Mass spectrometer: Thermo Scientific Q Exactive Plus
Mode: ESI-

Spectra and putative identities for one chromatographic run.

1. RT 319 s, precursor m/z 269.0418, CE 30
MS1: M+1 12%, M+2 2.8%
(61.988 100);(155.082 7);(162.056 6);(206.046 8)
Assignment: Composition C10H9N2O7-; not identified further.
Peak formulas, by exact mass: 162.056 C9H8NO2-

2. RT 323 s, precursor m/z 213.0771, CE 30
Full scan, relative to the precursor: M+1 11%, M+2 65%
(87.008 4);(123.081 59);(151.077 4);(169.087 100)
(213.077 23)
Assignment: Ion C10H13O5-, likely [M-H]- of C10H14O5; structure open.
Peak formulas, by exact mass: 213.077 C10H13O5- precursor | 169.087 C9H13O3- (loss of CO2) | 151.077 C9H11O2- (loss of CH2O3) | 123.081 C8H11O- (loss of C2H2O4) | 87.008 C3H3O3-

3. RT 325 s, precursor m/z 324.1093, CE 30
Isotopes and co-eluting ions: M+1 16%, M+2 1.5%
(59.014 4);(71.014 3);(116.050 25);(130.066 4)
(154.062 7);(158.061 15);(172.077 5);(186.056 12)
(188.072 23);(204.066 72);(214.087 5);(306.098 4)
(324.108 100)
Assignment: Ion C15H18NO7-, likely [M-H]- of C15H19NO7; structure open.
Peak formulas, by exact mass: 324.108 C15H18NO7- precursor | 306.098 C15H16NO6- (loss of H2O) | 214.087 C13H12NO2- | 204.066 C11H10NO3- | 188.072 C11H10NO2- | 186.056 C11H8NO2- | 172.077 C11H10NO- | 158.061 C10H8NO- | 130.066 C9H8N- | 116.050 C8H6N- | 71.014 C3H3O2- | 59.014 C2H3O2-
Chance of each structure for C15H19NO7 [M-H]-: O=C(O)C(O)(Cc1c[nH]c2ccccc12)C(O)C(O)C(O)CO (in silico) 0.12 | not listed 0.88

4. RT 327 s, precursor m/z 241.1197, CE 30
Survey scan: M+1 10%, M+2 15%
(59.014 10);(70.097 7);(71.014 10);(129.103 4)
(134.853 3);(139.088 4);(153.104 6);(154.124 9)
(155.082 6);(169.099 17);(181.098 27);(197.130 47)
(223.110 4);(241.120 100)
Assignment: Composition C11H17N2O4-; not identified further.
Peak formulas, by exact mass: 241.120 C11H17N2O4- precursor | 223.110 C11H15N2O3- (loss of H2O) | 197.130 C10H17N2O2- (loss of CO2) | 181.098 C9H13N2O2- (loss of C2H4O2) | 169.099 C8H13N2O2- (loss of C3H4O2) | 155.082 C7H11N2O2- (loss of C4H6O2) | 154.124 C9H16NO- (loss of C2HNO3) | 153.104 C8H13N2O- (loss of C3H4O3) | 139.088 C7H11N2O- | 129.103 C6H13N2O- | 71.014 C3H3O2- | 59.014 C2H3O2-

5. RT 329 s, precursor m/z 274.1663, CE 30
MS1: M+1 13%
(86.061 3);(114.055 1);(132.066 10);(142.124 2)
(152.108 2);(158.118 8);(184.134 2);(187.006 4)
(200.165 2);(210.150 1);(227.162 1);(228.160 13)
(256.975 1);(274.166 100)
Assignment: Composition C13H24NO5-; not identified further.
Peak formulas, by exact mass: 274.166 C13H24NO5- precursor | 228.160 C12H22NO3- (loss of CH2O2) | 210.150 C12H20NO2- (loss of CH2O2 + H2O) | 200.165 C11H22NO2- (loss of C2H2O3) | 184.134 C10H18NO2- (loss of C3H6O3) | 158.118 C8H16NO2- | 152.108 C9H14NO- | 142.124 C8H16NO- | 132.066 C5H10NO3- | 114.055 C5H8NO2- | 86.061 C4H8NO-

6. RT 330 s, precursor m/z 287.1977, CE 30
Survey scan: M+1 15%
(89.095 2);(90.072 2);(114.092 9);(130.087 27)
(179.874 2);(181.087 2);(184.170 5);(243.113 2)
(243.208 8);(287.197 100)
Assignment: Composition C14H27N2O4-; not identified further.
Peak formulas, by exact mass: 287.197 C14H27N2O4- precursor | 243.208 C13H27N2O2- (loss of CO2) | 184.170 C11H22NO- | 130.087 C6H12NO2- | 114.092 C6H12NO-

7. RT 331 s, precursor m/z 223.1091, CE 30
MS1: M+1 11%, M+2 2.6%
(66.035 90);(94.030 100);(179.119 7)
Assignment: Ion C11H15N2O3-, likely [M-H]- of C11H16N2O3; structure open.
Peak formulas, by exact mass: 179.119 C10H15N2O- (loss of CO2) | 94.030 C5H4NO- | 66.035 C4H4N-
Chance of each structure for C11H16N2O3 [M-H]-: 2-amino-6-(2-formylpyrrol-1-yl)hexanoic acid, NC(CCCCn1cccc1C=O)C(=O)O 0.11 | not listed 0.89

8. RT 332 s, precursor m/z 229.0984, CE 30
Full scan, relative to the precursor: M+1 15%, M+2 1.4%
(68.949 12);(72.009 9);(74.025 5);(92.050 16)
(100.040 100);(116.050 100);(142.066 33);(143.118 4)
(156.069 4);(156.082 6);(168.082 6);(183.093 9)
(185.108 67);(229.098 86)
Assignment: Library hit: Tetrahydroharman-3-carboxylic acid; C13H14N2O2; [M-H]-; c1ccc2[nH]c3c(c2c1)CC(C(=O)O)NC3C.
Peak formulas, by exact mass: 229.098 C13H13N2O2- precursor | 185.108 C12H13N2- (loss of CO2) | 183.093 C12H11N2- (loss of CH2O2) | 168.082 C12H10N- (loss of CH3NO2) | 156.082 C11H10N- (loss of C2H3NO2) | 142.066 C10H8N- (loss of C3H5NO2) | 116.050 C8H6N- | 100.040 C4H6NO2- | 92.050 C6H6N- | 74.025 C2H4NO2- glycinate | 72.009 C2H2NO2-

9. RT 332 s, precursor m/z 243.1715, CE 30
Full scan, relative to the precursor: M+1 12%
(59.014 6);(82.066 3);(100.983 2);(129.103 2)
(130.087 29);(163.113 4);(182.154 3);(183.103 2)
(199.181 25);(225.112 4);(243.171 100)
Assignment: Composition C12H23N2O3-; not identified further. Class: Carboxylic acids and derivatives.
Peak formulas, by exact mass: 243.171 C12H23N2O3- precursor | 199.181 C11H23N2O- (loss of CO2) | 183.103 C10H15O3- (loss of C2H8N2) | 182.154 C11H20NO- (loss of CH3NO2) | 163.113 C11H15O- (loss of CH8N2O2) | 130.087 C6H12NO2- | 129.103 C6H13N2O- | 82.066 C5H8N- | 59.014 C2H3O2-

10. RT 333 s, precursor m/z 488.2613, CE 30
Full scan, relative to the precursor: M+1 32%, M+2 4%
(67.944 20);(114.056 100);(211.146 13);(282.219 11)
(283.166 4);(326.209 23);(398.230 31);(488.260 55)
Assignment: Ion C22H38N3O9-, likely [M-H]- of C22H39N3O9; structure open. Class: Carboxylic acids and derivatives.
Peak formulas, by exact mass: 488.260 C22H38N3O9- precursor | 398.230 C19H32N3O6- (loss of C3H6O3) | 283.166 C14H23N2O4- | 282.219 C15H28N3O2- | 211.146 C11H19N2O2- | 114.056 C5H8NO2-

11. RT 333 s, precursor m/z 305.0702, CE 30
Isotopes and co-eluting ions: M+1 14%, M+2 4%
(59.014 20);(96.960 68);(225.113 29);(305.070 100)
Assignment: Ion C12H17O7S-, likely [M-H]- of C12H18O7S; structure open.
Peak formulas, by exact mass: 305.070 C12H17O7S- precursor | 225.113 C12H17O4- (loss of SO3) | 96.960 HO4S- | 59.014 C2H3O2-
Chance of each structure for C12H18O7S [M-H]-: Sulfo jasmonate, O=C(O)CC1CCC(=O)C1CC=CCCOS(=O)(=O)O 0.30 | CC(C=CCC1C(=O)CCC1CC(=O)O)OS(=O)(=O)O 0.07 | not listed 0.63

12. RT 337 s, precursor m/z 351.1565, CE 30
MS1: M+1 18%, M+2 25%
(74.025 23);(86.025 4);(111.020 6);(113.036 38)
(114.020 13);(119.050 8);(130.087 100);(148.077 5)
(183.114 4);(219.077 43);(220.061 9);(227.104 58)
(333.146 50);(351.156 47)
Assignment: Ion C17H23N2O6-, likely [M-H]- of C17H24N2O6; structure open. Class: Carboxylic acids and derivatives.
Peak formulas, by exact mass: 351.156 C17H23N2O6- precursor | 333.146 C17H21N2O5- (loss of H2O) | 227.104 C10H15N2O4- | 220.061 C11H10NO4- | 219.077 C11H11N2O3- | 183.114 C9H15N2O2- | 148.077 C9H10NO- | 130.087 C6H12NO2- | 119.050 C8H7O- | 114.020 C4H4NO3- | 113.036 C4H5N2O2- | 111.020 C4H3N2O2- | 86.025 C3H4NO2- | 74.025 C2H4NO2-

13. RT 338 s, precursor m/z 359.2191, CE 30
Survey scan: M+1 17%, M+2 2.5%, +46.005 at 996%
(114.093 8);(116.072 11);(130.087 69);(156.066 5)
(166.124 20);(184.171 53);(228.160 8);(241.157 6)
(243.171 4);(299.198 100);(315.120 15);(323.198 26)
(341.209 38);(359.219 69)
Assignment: Composition C17H31N2O6-; not identified further. Class: Carboxylic acids and derivatives.
Peak formulas, by exact mass: 359.219 C17H31N2O6- precursor | 341.209 C17H29N2O5- (loss of H2O) | 323.198 C17H27N2O4- (loss of 2 H2O) | 299.198 C15H27N2O4- (loss of C2H4O2) | 243.171 C12H23N2O3- | 241.157 C12H21N2O3- | 228.160 C12H22NO3- | 184.171 C11H22NO- | 166.124 C10H16NO- | 156.066 C7H10NO3- | 130.087 C6H12NO2- | 116.072 C5H10NO2- | 114.093 C6H12NO-

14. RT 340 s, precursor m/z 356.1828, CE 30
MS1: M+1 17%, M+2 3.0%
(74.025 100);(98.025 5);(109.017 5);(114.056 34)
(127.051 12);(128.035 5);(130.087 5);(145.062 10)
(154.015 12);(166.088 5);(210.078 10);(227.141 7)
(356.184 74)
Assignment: Ion C16H26N3O6-, likely [M-H]- of C16H27N3O6; structure open.
Peak formulas, by exact mass: 356.184 C16H26N3O6- precursor | 210.078 C10H12NO4- | 166.088 C9H12NO2- | 154.015 C6H4NO4- | 145.062 C5H9N2O3- | 130.087 C6H12NO2- | 128.035 C5H6NO3- | 127.051 C5H7N2O2- | 114.056 C5H8NO2- | 98.025 C4H4NO2- | 74.025 C2H4NO2-

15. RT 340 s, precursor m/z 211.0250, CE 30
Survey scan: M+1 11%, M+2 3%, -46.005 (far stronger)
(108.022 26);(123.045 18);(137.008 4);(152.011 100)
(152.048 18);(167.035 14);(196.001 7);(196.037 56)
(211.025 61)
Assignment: Composition C9H7O6-; not identified further. Class: Benzene and substituted derivatives.
Peak formulas, by exact mass: 211.025 C9H7O6- precursor | 167.035 C8H7O4- (loss of CO2) | 152.011 C7H4O4-• | 123.045 C7H7O2- (loss of C2O4) | 108.022 C6H4O2-•

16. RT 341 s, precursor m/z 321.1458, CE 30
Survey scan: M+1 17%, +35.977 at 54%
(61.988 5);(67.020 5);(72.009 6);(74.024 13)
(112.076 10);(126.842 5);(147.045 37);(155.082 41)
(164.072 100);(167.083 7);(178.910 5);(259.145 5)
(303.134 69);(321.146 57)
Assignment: Ion C16H21N2O5-, likely [M-H]- of C16H22N2O5; structure open. Class: Carboxylic acids and derivatives.
Peak formulas, by exact mass: 321.146 C16H21N2O5- precursor | 303.134 C16H19N2O4- (loss of H2O) | 259.145 C15H19N2O2- (loss of CH2O3) | 167.083 C8H11N2O2- | 164.072 C9H10NO2- | 155.082 C7H11N2O2- | 147.045 C9H7O2- | 112.076 C6H10NO- | 74.024 C2H4NO2- | 72.009 C2H2NO2- | 67.020 C4H3O-
Chance of each structure for C16H22N2O5 [M-H]-: CC(C)C(NCC(=O)O)C(=O)NC(Cc1ccccc1)C(=O)O (in silico) 0.12 | CC(C)C(NCC(=O)NC(Cc1ccccc1)C(=O)O)C(=O)O (in silico) 0.03 | not listed 0.85

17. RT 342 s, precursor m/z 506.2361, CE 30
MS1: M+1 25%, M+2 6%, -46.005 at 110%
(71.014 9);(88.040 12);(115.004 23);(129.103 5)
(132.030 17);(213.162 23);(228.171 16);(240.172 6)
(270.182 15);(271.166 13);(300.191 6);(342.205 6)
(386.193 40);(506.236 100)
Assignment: Composition C21H36N3O11-; not identified further.
Peak formulas, by exact mass: 506.236 C21H36N3O11- precursor | 386.193 C17H28N3O7- | 342.205 C18H30O6-• | 271.166 C13H23N2O4- | 270.182 C13H24N3O3- | 240.172 C12H22N3O2- | 228.171 C11H22N3O2- | 213.162 C11H21N2O2- | 132.030 C4H6NO4- | 129.103 C6H13N2O- | 115.004 C4H3O4- | 88.040 C3H6NO2- | 71.014 C3H3O2-

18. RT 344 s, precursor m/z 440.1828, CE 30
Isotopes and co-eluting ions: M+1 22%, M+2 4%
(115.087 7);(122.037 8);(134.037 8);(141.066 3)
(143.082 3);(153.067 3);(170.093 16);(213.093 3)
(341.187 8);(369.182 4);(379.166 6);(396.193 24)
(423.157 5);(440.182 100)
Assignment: Tentative composition C23H26N3O6-.
Peak formulas, by exact mass: 440.182 C23H26N3O6- precursor | 423.157 C23H23N2O6- (loss of NH3) | 396.193 C22H26N3O4- (loss of CO2) | 379.166 C22H23N2O4- (loss of CH3NO2) | 369.182 C21H25N2O4- (loss of C2HNO2) | 341.187 C20H25N2O3- (loss of C3HNO3) | 213.093 C14H13O2- | 170.093 C7H12N3O2- | 153.067 C7H9N2O2- | 143.082 C6H11N2O2- | 141.066 C6H9N2O2- | 134.037 C8H6O2-• | 122.037 C7H6O2-• | 115.087 C5H11N2O-

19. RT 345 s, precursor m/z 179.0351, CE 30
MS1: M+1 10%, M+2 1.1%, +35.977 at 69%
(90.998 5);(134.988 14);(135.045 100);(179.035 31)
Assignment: Ion C9H7O4-, likely [M-H]- of C9H8O4; structure open.
Peak formulas, by exact mass: 179.035 C9H7O4- precursor | 135.045 C8H7O2- (loss of CO2)

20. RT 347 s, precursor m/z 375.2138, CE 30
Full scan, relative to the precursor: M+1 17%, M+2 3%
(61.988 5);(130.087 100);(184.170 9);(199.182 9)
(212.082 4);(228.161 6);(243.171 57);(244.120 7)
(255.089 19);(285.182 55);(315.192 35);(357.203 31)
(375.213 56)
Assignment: Composition C17H31N2O7-; not identified further.
Peak formulas, by exact mass: 375.213 C17H31N2O7- precursor | 357.203 C17H29N2O6- (loss of H2O) | 315.192 C15H27N2O5- (loss of C2H4O2) | 285.182 C14H25N2O4- (loss of C3H6O3) | 244.120 C11H18NO5- | 243.171 C12H23N2O3- | 228.161 C12H22NO3- | 199.182 C11H23N2O- | 184.170 C11H22NO- | 130.087 C6H12NO2-

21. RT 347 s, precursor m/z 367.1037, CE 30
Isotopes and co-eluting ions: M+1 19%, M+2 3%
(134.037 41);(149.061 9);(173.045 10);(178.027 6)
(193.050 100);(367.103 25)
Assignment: [M-H]-, C17H20O9, COc1cc(C=CC(=O)OC2CC(O)(C(=O)O)CC(O)C2O)ccc1O, 3-O-Feruloylquinic acid [level 2]. Compound class: Organic oxygen compounds / Organooxygen compounds.
Peak formulas, by exact mass: 367.103 C17H19O9- precursor | 193.050 C10H9O4- (piece *OC(=O)C=Cc1ccc(O)c(OC)c1) | 173.045 C7H9O5- (piece *C1CC(O)(C(=O)O)CC(O)C1O) | 149.061 C9H9O2- (piece *C=Cc1ccc(O)c(OC)c1) | 134.037 C8H6O2-•

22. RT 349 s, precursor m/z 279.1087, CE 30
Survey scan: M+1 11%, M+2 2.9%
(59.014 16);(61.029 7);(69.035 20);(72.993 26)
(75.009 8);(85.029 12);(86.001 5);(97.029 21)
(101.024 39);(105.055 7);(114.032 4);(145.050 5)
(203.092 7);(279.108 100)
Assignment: Composition C11H19O8-; not identified further.
Peak formulas, by exact mass: 279.108 C11H19O8- precursor | 203.092 C9H15O5- (loss of C2H4O3) | 145.050 C6H9O4- | 105.055 C4H9O3- | 101.024 C4H5O3- | 97.029 C5H5O2- | 85.029 C4H5O2- | 75.009 C2H3O3- | 72.993 C2HO3- | 69.035 C4H5O- | 61.029 C2H5O2- | 59.014 C2H3O2-

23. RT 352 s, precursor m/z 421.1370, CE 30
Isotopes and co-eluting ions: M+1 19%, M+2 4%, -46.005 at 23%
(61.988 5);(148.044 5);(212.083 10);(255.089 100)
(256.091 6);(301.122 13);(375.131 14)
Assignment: Composition C18H21N4O8-; not identified further. Class: Pteridines and derivatives.
Peak formulas, by exact mass: 375.131 C17H19N4O6- (loss of CH2O2) | 255.089 C13H11N4O2- | 212.083 C12H10N3O-

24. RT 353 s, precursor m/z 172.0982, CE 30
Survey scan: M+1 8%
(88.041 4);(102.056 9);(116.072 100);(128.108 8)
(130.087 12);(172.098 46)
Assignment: Ion C8H14NO3-, likely [M-H]- of C8H15NO3; structure open. Class: Carboxylic acids and derivatives.
Peak formulas, by exact mass: 172.098 C8H14NO3- precursor | 130.087 C6H12NO2- (loss of C2H2O) | 128.108 C7H14NO- (loss of CO2) | 116.072 C5H10NO2- (loss of C3H4O) | 102.056 C4H8NO2- (loss of C4H6O) | 88.041 C3H6NO2- (loss of C5H8O)
Chance of each structure for C8H15NO3 [M-H]-: 3-methyl-2-(propanoylamino)butanoic acid, CCC(=O)NC(C(=O)O)C(C)C 0.32 | not listed 0.68

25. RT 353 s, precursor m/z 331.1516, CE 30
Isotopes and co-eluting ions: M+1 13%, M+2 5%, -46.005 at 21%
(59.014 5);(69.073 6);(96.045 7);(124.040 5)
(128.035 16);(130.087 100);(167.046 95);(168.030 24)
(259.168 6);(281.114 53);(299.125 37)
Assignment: Tentative composition C14H23N2O7-.
Peak formulas, by exact mass: 299.125 C13H19N2O6- (loss of CH4O) | 281.114 C13H17N2O5- (loss of CH6O2) | 168.030 C7H6NO4- | 167.046 C7H7N2O3- | 130.087 C6H12NO2- | 128.035 C5H6NO3- | 124.040 C6H6NO2- | 96.045 C5H6NO- | 59.014 C2H3O2-

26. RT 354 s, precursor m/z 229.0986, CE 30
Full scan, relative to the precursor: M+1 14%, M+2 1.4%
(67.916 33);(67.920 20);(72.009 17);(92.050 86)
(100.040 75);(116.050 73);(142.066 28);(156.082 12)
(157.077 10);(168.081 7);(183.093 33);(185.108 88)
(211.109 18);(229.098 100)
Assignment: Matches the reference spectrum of Tetrahydroharman-3-carboxylic acid. Formula C13H14N2O2, ion [M-H]-, structure CC1NC(C(=O)O)Cc2c1[nH]c1ccccc21.
Peak formulas, by exact mass: 229.098 C13H13N2O2- precursor | 185.108 C12H13N2- (loss of CO2) | 183.093 C12H11N2- (loss of CH2O2) | 157.077 C10H9N2- (loss of C3H4O2) | 156.082 C11H10N- (loss of C2H3NO2) | 142.066 C10H8N- (loss of C3H5NO2) | 116.050 C8H6N- | 100.040 C4H6NO2- | 92.050 C6H6N- | 72.009 C2H2NO2-

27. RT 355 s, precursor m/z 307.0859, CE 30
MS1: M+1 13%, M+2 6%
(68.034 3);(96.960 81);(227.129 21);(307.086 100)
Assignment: Ion C12H19O7S-, likely [M-H]- of C12H20O7S; structure open.
Peak formulas, by exact mass: 307.086 C12H19O7S- precursor | 227.129 C12H19O4- (loss of SO3) | 96.960 HO4S-

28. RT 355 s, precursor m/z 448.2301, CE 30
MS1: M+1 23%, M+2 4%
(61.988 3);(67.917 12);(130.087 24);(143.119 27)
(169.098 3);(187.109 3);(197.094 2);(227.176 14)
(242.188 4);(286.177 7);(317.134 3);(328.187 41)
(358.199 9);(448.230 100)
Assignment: Ion C19H34N3O9-, likely [M-H]- of C19H35N3O9; structure open. Class: Carboxylic acids and derivatives.
Peak formulas, by exact mass: 448.230 C19H34N3O9- precursor | 358.199 C16H28N3O6- (loss of C3H6O3) | 328.187 C15H26N3O5- | 286.177 C13H24N3O4- | 227.176 C12H23N2O2- | 197.094 C9H13N2O3- | 187.109 C8H15N2O3- | 169.098 C8H13N2O2- | 143.119 C7H15N2O- | 130.087 C6H12NO2-

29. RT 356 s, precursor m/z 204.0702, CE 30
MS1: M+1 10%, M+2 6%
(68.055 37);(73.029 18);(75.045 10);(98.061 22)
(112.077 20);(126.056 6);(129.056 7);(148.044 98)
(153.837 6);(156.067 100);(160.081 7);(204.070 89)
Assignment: Composition C8H14NO3S-; not identified further.
Peak formulas, by exact mass: 204.070 C8H14NO3S- precursor | 160.081 C7H14NOS- (loss of CO2) | 156.067 C7H10NO3- (loss of CH4S) | 148.044 C5H10NO2S- (loss of C3H4O) | 129.056 C6H9O3- (loss of C2H5NS) | 126.056 C6H8NO2- (loss of C2H6OS) | 112.077 C6H10NO- (loss of C2H4O2S) | 98.061 C5H8NO- | 75.045 C3H7O2- | 73.029 C3H5O2-

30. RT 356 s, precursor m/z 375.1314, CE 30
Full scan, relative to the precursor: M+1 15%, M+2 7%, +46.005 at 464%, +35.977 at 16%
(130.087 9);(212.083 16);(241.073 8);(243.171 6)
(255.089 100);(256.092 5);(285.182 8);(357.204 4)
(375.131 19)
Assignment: Neutral formula C17H20N4O6 ([M-H]-); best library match Riboflavin, SMILES Cc1cc2nc3c(O)nc(=O)nc-3n(CC(O)C(O)C(O)CO)c2cc1C. Compound class: Pteridines and derivatives.
Peak formulas, by exact mass: 375.131 C17H19N4O6- precursor | 255.089 C13H11N4O2- (piece *Cn1c2nc(=O)nc(O)c-2nc2cc(C)c(C)cc21) | 241.073 C12H9N4O2- (piece *n1c2nc(=O)nc(O)c-2nc2cc(C)c(C)cc21) | 212.083 C12H10N3O-

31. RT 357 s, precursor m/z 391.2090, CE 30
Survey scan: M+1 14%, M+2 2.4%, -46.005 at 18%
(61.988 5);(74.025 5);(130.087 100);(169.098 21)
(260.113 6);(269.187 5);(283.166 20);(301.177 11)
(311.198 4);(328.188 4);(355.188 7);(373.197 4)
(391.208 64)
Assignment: Composition C17H31N2O8-; not identified further. Class: Carboxylic acids and derivatives.
Peak formulas, by exact mass: 391.208 C17H31N2O8- precursor | 373.197 C17H29N2O7- (loss of H2O) | 355.188 C17H27N2O6- (loss of 2 H2O) | 311.198 C16H27N2O4- (loss of CH4O4) | 301.177 C14H25N2O5- (loss of C3H6O3) | 283.166 C14H23N2O4- | 269.187 C14H25N2O3- | 260.113 C11H18NO6- | 169.098 C8H13N2O2- | 130.087 C6H12NO2- | 74.025 C2H4NO2-

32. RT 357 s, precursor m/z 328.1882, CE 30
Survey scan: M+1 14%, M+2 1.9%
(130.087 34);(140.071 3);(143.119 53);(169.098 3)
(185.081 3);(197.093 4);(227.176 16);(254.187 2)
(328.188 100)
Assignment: Composition C15H26N3O5-; not identified further.
Peak formulas, by exact mass: 328.188 C15H26N3O5- precursor | 254.187 C13H24N3O2- (loss of C2H2O3) | 227.176 C12H23N2O2- | 197.093 C9H13N2O3- | 185.081 C9H13O4- | 169.098 C8H13N2O2- | 143.119 C7H15N2O- | 140.071 C7H10NO2- | 130.087 C6H12NO2-

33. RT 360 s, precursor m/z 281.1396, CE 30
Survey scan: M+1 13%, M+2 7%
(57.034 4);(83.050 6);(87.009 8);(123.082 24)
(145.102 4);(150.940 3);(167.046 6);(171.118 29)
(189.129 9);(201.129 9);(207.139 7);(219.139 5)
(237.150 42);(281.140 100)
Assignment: Ion C15H21O5-, likely [M-H]- of C15H22O5; structure open. Class: Prenol lipids.
Peak formulas, by exact mass: 281.140 C15H21O5- precursor | 237.150 C14H21O3- (loss of CO2) | 219.139 C14H19O2- (loss of CH2O3) | 207.139 C13H19O2- (loss of C2H2O3) | 201.129 C14H17O- (loss of CH4O4) | 189.129 C13H17O- (loss of C2H4O4) | 171.118 C13H15- | 145.102 C11H13- | 123.082 C8H11O- | 87.009 C3H3O3- | 83.050 C5H7O- | 57.034 C3H5O-
Chance of each structure for C15H22O5 [M-H]-: CC(C=CC1(O)C2(C)COC1(C)CC(O)C2)=CC(=O)O 0.43 | CC(C=CC1CC2(CO2)CC(CC(=O)O)O1)=CCCO 0.09 | not listed 0.48
